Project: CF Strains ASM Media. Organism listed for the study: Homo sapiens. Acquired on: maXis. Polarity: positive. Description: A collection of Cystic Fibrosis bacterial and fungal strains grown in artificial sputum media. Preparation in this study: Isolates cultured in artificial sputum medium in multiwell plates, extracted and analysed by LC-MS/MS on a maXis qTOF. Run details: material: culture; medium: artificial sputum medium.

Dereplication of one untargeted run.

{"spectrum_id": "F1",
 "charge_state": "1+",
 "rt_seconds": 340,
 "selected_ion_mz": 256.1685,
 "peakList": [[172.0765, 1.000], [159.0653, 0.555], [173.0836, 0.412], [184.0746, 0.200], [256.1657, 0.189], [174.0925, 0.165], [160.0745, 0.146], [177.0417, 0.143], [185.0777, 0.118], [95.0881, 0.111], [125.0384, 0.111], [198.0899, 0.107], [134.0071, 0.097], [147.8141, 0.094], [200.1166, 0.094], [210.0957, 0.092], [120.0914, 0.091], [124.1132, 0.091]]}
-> Composition C17H22NO+; not identified further.
Fragment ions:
- m/z 198.0899 C13H12NO+ (loss of C4H10)
- m/z 184.0746 C12H10NO+ (loss of C5H12)
- m/z 174.0925 C11H12NO+ (loss of C6H10)
- m/z 172.0765 C11H10NO+ (loss of C6H12)
- m/z 160.0745 C10H10NO+ (loss of C7H12)
- m/z 124.1132 C8H14N+

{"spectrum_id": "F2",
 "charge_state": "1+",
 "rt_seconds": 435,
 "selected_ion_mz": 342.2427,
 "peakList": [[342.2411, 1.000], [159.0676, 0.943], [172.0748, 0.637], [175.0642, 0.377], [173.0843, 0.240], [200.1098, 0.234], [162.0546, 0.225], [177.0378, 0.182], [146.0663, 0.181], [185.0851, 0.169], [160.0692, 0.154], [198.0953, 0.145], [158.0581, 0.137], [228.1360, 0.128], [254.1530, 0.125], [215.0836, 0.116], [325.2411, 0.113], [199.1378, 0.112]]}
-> Composition C22H32NO2+; not identified further.
Fragment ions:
- m/z 342.2411 C22H32NO2+ (precursor)
- m/z 254.1530 C17H20NO+ (loss of C5H12O)
- m/z 172.0748 C11H10NO+
- m/z 162.0546 C9H8NO2+

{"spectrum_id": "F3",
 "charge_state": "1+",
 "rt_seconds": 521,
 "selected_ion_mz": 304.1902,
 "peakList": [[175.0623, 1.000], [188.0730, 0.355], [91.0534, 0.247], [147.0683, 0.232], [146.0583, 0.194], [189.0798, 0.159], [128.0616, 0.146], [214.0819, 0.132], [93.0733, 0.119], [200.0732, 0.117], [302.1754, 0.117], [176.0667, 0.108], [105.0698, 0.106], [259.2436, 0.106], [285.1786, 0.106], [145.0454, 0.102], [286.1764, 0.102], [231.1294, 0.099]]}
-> Composition C18H26NO3+; not identified further.
Fragment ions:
- m/z 105.0698 C8H9+
- m/z 91.0534 C7H7+

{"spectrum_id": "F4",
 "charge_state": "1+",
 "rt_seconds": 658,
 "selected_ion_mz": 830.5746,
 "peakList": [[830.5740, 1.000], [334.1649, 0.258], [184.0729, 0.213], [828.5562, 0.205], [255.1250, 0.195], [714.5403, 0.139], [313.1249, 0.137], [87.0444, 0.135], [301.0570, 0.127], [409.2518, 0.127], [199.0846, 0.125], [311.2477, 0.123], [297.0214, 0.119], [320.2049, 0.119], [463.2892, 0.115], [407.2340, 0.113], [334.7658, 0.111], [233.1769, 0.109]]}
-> PC 40:8, C48H80NO8P, [M+H]+; phosphatidylcholine by its class-specific fragments.
Fragment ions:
- m/z 830.5740 C48H81NO8P+ (precursor)
- m/z 313.1249 C22H17O2+
- m/z 184.0729 C5H15NO4P+
- m/z 87.0444 C4H7O2+
